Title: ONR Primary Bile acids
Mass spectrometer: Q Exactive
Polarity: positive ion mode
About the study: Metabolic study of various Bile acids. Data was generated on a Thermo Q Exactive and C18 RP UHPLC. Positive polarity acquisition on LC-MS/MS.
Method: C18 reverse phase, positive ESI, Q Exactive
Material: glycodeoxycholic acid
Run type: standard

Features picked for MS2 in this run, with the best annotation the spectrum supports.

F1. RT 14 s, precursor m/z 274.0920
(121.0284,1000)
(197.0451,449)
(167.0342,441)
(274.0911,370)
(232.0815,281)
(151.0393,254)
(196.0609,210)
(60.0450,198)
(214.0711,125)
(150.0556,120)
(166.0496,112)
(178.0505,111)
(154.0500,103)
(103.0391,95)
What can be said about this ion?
N-acetylneuraminate, C11H19NO9, [M+H-2H2O]+, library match (level 2). SMILES CC(=O)NC1C(O)CC(O)(C(=O)O)OC1C(O)C(O)CO. Class: Organooxygen compounds.
Peak assignments: 60.0450 = C2H6NO+ | 103.0391 = C4H7O3+ | 121.0284 = C7H5O2+ | 150.0556 = C8H8NO2+ | 151.0393 = C8H7O3+ | 154.0500 = C7H8NO3+ | 166.0496 = C8H8NO3+ | 167.0342 = C8H7O4+ | 178.0505 = C9H8NO3+ loss of C2H8O4 | 196.0609 = C9H10NO4+ loss of C2H6O3 | 197.0451 = C9H9O5+ loss of C2H7NO2 | 214.0711 = C9H12NO5+ loss of C2H4O2 | 232.0815 = C9H14NO6+ loss of C2H2O | 274.0911 = C11H16NO7+ precursor

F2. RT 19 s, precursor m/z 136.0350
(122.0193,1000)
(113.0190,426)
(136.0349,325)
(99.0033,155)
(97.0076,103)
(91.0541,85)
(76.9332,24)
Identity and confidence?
Unknown.

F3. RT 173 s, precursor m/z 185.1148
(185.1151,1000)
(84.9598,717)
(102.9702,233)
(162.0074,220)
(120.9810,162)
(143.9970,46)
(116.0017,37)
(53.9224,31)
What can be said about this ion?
No annotation.

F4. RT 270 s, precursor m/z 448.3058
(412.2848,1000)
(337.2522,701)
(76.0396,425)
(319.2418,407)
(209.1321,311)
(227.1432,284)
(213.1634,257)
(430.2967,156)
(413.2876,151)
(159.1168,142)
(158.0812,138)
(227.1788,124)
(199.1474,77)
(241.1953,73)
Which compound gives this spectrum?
glycocholic acid, C26H43NO6, [M+H-H2O]+, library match (level 2). SMILES CC(CCC(=O)NCC(=O)O)C1CCC2C3C(O)CC4CC(O)CCC4(C)C3CC(O)C12C Isomers are not excluded. Belongs to Steroids and steroid derivatives.
Peak assignments: 76.0396 = C2H6NO2+ | 158.0812 = C7H12NO3+ | 159.1168 = C12H15+ | 199.1474 = C15H19+ | 209.1321 = C16H17+ | 213.1634 = C16H21+ | 227.1432 = C16H19O+ | 227.1788 = C17H23+ | 241.1953 = C18H25+ | 319.2418 = C24H31+ | 337.2522 = C24H33O+ | 412.2848 = C26H38NO3+ loss of 2 H2O | 430.2967 = C26H40NO4+ loss of H2O

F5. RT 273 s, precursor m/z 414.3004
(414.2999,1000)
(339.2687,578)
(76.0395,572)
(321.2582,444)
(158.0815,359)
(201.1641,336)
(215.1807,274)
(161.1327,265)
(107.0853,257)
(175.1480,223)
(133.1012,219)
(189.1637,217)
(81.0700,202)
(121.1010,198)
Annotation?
Ion formula C26H40NO3+; adduct and structure open. Class: Steroids and steroid derivatives.
Peak assignments: 76.0395 = C2H6NO2+ | 81.0700 = C6H9+ | 107.0853 = C8H11+ | 121.1010 = C9H13+ | 133.1012 = C10H13+ | 158.0815 = C7H12NO3+ | 161.1327 = C12H17+ | 175.1480 = C13H19+ | 189.1637 = C14H21+ | 201.1641 = C15H21+ | 321.2582 = C24H33+ loss of C2H7NO3 | 339.2687 = C24H35O+ loss of C2H5NO2 | 414.2999 = C26H40NO3+ precursor

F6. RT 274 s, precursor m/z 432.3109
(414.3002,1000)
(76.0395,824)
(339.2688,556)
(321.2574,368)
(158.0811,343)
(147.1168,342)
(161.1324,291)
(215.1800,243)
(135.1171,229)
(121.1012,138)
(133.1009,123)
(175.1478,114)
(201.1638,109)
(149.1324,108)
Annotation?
Ion formula C26H42NO4+; adduct and structure open. Class: Steroids and steroid derivatives.
Peak assignments: 76.0395 = C2H6NO2+ | 121.1012 = C9H13+ | 133.1009 = C10H13+ | 135.1171 = C10H15+ | 147.1168 = C11H15+ | 149.1324 = C11H17+ | 158.0811 = C7H12NO3+ | 161.1324 = C12H17+ | 175.1478 = C13H19+ | 201.1638 = C15H21+ | 215.1800 = C16H23+ | 321.2574 = C24H33+ | 339.2688 = C24H35O+ loss of C2H7NO3 | 414.3002 = C26H40NO3+ loss of H2O

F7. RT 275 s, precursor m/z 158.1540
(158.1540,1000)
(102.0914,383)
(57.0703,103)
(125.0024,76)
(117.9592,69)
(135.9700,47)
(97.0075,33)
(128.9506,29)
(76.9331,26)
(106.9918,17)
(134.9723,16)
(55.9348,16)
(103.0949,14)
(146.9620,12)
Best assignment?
Ion C9H20NO+, likely [M+H]+ of C9H19NO; structure open.
Peak assignments: 57.0703 = C4H9+ | 102.0914 = C5H12NO+ loss of C4H8 | 158.1540 = C9H20NO+ precursor

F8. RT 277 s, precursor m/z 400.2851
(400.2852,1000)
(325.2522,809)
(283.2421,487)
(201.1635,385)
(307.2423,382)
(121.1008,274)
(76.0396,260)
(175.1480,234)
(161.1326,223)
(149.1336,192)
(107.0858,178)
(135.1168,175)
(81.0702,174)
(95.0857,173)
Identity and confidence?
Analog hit: Glycoursodeoxycholic acid | CC(CCC(=O)NCC(=O)O)C1CCC2C3C(O)CC4CC(O)CCC4(C)C3CCC12C | [M+H-2H2O]+ | delta -14.0157 | -CH2. That gives C25H38NO3+. The formula is firmer than the structure.
Peak assignments: 76.0396 = C2H6NO2+ | 81.0702 = C6H9+ | 95.0857 = C7H11+ | 107.0858 = C8H11+ | 121.1008 = C9H13+ | 135.1168 = C10H15+ | 161.1326 = C12H17+ | 175.1480 = C13H19+ | 201.1635 = C15H21+ | 307.2423 = C23H31+ loss of C2H7NO3 | 325.2522 = C23H33O+ loss of C2H5NO2 | 400.2852 = C25H38NO3+ precursor

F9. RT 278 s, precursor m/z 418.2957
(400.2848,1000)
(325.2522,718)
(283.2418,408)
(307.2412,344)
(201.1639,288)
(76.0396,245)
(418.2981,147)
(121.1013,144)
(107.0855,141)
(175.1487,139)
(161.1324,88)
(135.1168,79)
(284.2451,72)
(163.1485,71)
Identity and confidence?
Level 3: related to the [M+H-H2O]+ ion of a known compound, CC(CC(=O)O)C1CCC2C3CC(O)C4CC(O)CCC4(C)C3CCC12C, with +C2H3NO (+57.0215 Da). Ion formula C25H40NO4+. The scaffold is a hypothesis.
Peak assignments: 107.0855 = C8H11+ | 121.1013 = C9H13+ | 135.1168 = C10H15+ | 161.1324 = C12H17+ | 163.1485 = C12H19+ | 175.1487 = C13H19+ | 201.1639 = C15H21+ | 283.2418 = C21H31+ | 307.2412 = C23H31+ | 325.2522 = C23H33O+ loss of C2H7NO3 | 400.2848 = C25H38NO3+ loss of H2O | 418.2981 = C25H40NO4+ precursor

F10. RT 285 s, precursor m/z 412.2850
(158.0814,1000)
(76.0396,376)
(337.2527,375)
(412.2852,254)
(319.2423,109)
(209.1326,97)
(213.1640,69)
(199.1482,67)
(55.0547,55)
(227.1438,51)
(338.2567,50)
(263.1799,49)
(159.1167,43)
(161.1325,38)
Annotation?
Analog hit: Glycoursodeoxycholic acid | CC(CCC(=O)NCC(=O)O)C1CCC2C3C(O)CC4CC(O)CCC4(C)C3CCC12C | [M+H-2H2O]+ | delta -2.0157 | -H2. Ion formula C26H38NO3+. The link is tentative.
Peak assignments: 76.0396 = C2H6NO2+ | 158.0814 = C7H12NO3+ | 159.1167 = C12H15+ | 161.1325 = C12H17+ | 199.1482 = C15H19+ | 209.1326 = C16H17+ | 213.1640 = C16H21+ | 227.1438 = C16H19O+ | 319.2423 = C24H31+ loss of C2H7NO3 | 337.2527 = C24H33O+ loss of C2H5NO2 | 412.2852 = C26H38NO3+ precursor

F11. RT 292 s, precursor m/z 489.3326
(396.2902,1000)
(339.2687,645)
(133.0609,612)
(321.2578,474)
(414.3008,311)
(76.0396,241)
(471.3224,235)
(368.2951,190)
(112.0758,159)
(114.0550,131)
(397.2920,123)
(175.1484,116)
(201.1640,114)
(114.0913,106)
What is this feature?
Ion formula C28H45N2O5+; adduct and structure open. Class: Steroids and steroid derivatives.
Peak assignments: 76.0396 = C2H6NO2+ | 112.0758 = C6H10NO+ | 114.0550 = C5H8NO2+ | 114.0913 = C6H12NO+ | 133.0609 = C4H9N2O3+ | 175.1484 = C13H19+ | 201.1640 = C15H21+ | 321.2578 = C24H33+ | 339.2687 = C24H35O+ | 368.2951 = C25H38NO+ | 396.2902 = C26H38NO2+ loss of C2H7NO3 | 414.3008 = C26H40NO3+ loss of C2H5NO2 | 471.3224 = C28H43N2O4+ loss of H2O

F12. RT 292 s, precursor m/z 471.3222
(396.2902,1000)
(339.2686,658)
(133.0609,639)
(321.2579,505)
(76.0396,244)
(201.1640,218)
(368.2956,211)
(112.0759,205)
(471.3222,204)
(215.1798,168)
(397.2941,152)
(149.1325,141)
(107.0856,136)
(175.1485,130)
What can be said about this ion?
Ion formula C28H43N2O4+; adduct and structure open. Class: Steroids and steroid derivatives. Co-elutes with F11, which gives this ion as a fragment: possibly formed in the source.
Peak assignments: 76.0396 = C2H6NO2+ | 107.0856 = C8H11+ | 112.0759 = C6H10NO+ | 133.0609 = C4H9N2O3+ | 149.1325 = C11H17+ | 175.1485 = C13H19+ | 201.1640 = C15H21+ | 215.1798 = C16H23+ | 321.2579 = C24H33+ | 339.2686 = C24H35O+ | 368.2956 = C25H38NO+ | 396.2902 = C26H38NO2+ loss of C2H5NO2 | 471.3222 = C28H43N2O4+ precursor

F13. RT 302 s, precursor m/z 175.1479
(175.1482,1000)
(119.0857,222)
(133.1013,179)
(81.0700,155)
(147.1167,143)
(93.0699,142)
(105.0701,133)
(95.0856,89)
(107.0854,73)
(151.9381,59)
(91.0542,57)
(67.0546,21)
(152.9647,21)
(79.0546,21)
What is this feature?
Ion formula C13H19+; adduct and structure open.
Peak assignments: 67.0546 = C5H7+ | 79.0546 = C6H7+ loss of C7H12 | 81.0700 = C6H9+ loss of C7H10 | 91.0542 = C7H7+ loss of C6H12 | 93.0699 = C7H9+ loss of C6H10 | 95.0856 = C7H11+ loss of C6H8 | 105.0701 = C8H9+ loss of C5H10 | 107.0854 = C8H11+ loss of C5H8 | 119.0857 = C9H11+ loss of C4H8 | 133.1013 = C10H13+ loss of C3H6 | 147.1167 = C11H15+ loss of C2H4 | 175.1482 = C13H19+ precursor

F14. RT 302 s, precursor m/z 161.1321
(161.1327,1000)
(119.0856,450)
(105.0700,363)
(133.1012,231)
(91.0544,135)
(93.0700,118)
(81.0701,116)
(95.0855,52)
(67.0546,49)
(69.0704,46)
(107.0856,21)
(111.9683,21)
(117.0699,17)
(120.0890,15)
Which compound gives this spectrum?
Ion formula C12H17+; adduct and structure open.
Peak assignments: 67.0546 = C5H7+ loss of C7H10 | 69.0704 = C5H9+ loss of C7H8 | 81.0701 = C6H9+ loss of C6H8 | 91.0544 = C7H7+ loss of C5H10 | 93.0700 = C7H9+ loss of C5H8 | 95.0855 = C7H11+ loss of C5H6 | 105.0700 = C8H9+ loss of C4H8 | 107.0856 = C8H11+ loss of C4H6 | 119.0856 = C9H11+ loss of C3H6 | 133.1012 = C10H13+ loss of C2H4 | 161.1327 = C12H17+ precursor

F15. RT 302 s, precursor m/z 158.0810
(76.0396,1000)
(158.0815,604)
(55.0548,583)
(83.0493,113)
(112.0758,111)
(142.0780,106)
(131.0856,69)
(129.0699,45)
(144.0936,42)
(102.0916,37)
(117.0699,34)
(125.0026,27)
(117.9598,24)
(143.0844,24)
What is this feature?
Ion formula C7H12NO3+; adduct and structure open. Class: Carboxylic acids and derivatives.
Peak assignments: 55.0548 = C4H7+ | 76.0396 = C2H6NO2+ loss of C5H6O | 83.0493 = C5H7O+ loss of C2H5NO2 | 112.0758 = C6H10NO+ loss of CH2O2 | 158.0815 = C7H12NO3+ precursor

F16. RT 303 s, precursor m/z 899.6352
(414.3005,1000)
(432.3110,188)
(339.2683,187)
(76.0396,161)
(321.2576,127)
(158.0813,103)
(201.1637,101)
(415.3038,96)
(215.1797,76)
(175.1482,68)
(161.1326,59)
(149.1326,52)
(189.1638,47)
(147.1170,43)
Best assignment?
Ion formula C52H87N2O10+; adduct and structure open. Class: Steroids and steroid derivatives.
Peak assignments: 76.0396 = C2H6NO2+ | 147.1170 = C11H15+ | 149.1326 = C11H17+ | 158.0813 = C7H12NO3+ | 161.1326 = C12H17+ | 175.1482 = C13H19+ | 189.1638 = C14H21+ | 201.1637 = C15H21+ | 215.1797 = C16H23+ | 321.2576 = C24H33+ | 339.2683 = C24H35O+ | 414.3005 = C26H40NO3+ | 432.3110 = C26H42NO4+
Possible structures for C26H43NO5 [2M+H]+ (probability): glycodeoxycholic acid, CC(CCC(=O)NCC(=O)O)C1CCC2C3CCC4CC(O)CCC4(C)C3CC(O)C12C, p=0.30 | Glycoursodeoxycholic acid, CC(CCC(=O)NCC(=O)O)C1CCC2C3C(O)CC4CC(O)CCC4(C)C3CCC12C, p=0.29 | Glycohyodeoxycholic acid, CC(CCC(=O)NCC(=O)O)C1CCC2C3CC(O)C4CC(O)CCC4(C)C3CCC12C, p=0.04 | not listed, p=0.37

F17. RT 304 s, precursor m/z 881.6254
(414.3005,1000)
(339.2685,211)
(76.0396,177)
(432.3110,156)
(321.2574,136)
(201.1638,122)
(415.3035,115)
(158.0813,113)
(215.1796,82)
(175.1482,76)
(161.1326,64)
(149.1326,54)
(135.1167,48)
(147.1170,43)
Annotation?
Ion formula C52H85N2O9+; adduct and structure open. Another ion of the same compound would help confirm this.
Peak assignments: 76.0396 = C2H6NO2+ | 135.1167 = C10H15+ | 147.1170 = C11H15+ | 149.1326 = C11H17+ | 158.0813 = C7H12NO3+ | 161.1326 = C12H17+ | 175.1482 = C13H19+ | 201.1638 = C15H21+ | 215.1796 = C16H23+ | 321.2574 = C24H33+ | 339.2685 = C24H35O+ | 414.3005 = C26H40NO3+ | 432.3110 = C26H42NO4+

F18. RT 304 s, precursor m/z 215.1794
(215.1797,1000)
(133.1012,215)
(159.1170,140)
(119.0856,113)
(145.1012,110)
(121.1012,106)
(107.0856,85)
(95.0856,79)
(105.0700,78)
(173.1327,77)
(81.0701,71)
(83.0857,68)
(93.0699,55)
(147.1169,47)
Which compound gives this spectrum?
Ion formula C16H23+; adduct and structure open.
Peak assignments: 81.0701 = C6H9+ | 83.0857 = C6H11+ | 93.0699 = C7H9+ | 95.0856 = C7H11+ | 105.0700 = C8H9+ | 107.0856 = C8H11+ | 119.0856 = C9H11+ loss of C7H12 | 121.1012 = C9H13+ loss of C7H10 | 133.1012 = C10H13+ loss of C6H10 | 145.1012 = C11H13+ loss of C5H10 | 147.1169 = C11H15+ loss of C5H8 | 159.1170 = C12H15+ loss of C4H8 | 173.1327 = C13H17+ loss of C3H6 | 215.1797 = C16H23+ precursor

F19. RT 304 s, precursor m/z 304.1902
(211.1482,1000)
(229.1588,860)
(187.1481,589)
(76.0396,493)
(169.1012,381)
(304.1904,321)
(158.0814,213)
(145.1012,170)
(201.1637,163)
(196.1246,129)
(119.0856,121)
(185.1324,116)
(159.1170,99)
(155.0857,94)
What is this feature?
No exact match. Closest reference: 3-hydroxydecanoyl glycine, CCCCCCCC(O)CC(=O)NCC(=O)O ([M+H-H2O]+ 228.1594), shifted by +76.0313 (+C6H4). That gives C18H26NO3+. The scaffold is a hypothesis.
Peak assignments: 76.0396 = C2H6NO2+ | 119.0856 = C9H11+ | 145.1012 = C11H13+ | 155.0857 = C12H11+ | 159.1170 = C12H15+ | 169.1012 = C13H13+ | 185.1324 = C14H17+ | 187.1481 = C14H19+ | 201.1637 = C15H21+ | 211.1482 = C16H19+ loss of C2H7NO3 | 229.1588 = C16H21O+ loss of C2H5NO2 | 304.1904 = C18H26NO3+ precursor

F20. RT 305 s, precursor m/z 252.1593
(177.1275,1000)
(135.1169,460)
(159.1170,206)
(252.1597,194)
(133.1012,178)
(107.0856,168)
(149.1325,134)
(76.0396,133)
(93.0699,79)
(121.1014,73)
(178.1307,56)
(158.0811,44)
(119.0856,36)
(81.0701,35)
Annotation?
Ion formula C14H22NO3+; adduct and structure open. Class: Carboxylic acids and derivatives.
Peak assignments: 76.0396 = C2H6NO2+ | 93.0699 = C7H9+ | 107.0856 = C8H11+ | 121.1014 = C9H13+ | 133.1012 = C10H13+ | 135.1169 = C10H15+ | 149.1325 = C11H17+ | 158.0811 = C7H12NO3+ loss of C7H10 | 159.1170 = C12H15+ loss of C2H7NO3 | 177.1275 = C12H17O+ loss of C2H5NO2 | 252.1597 = C14H22NO3+ precursor
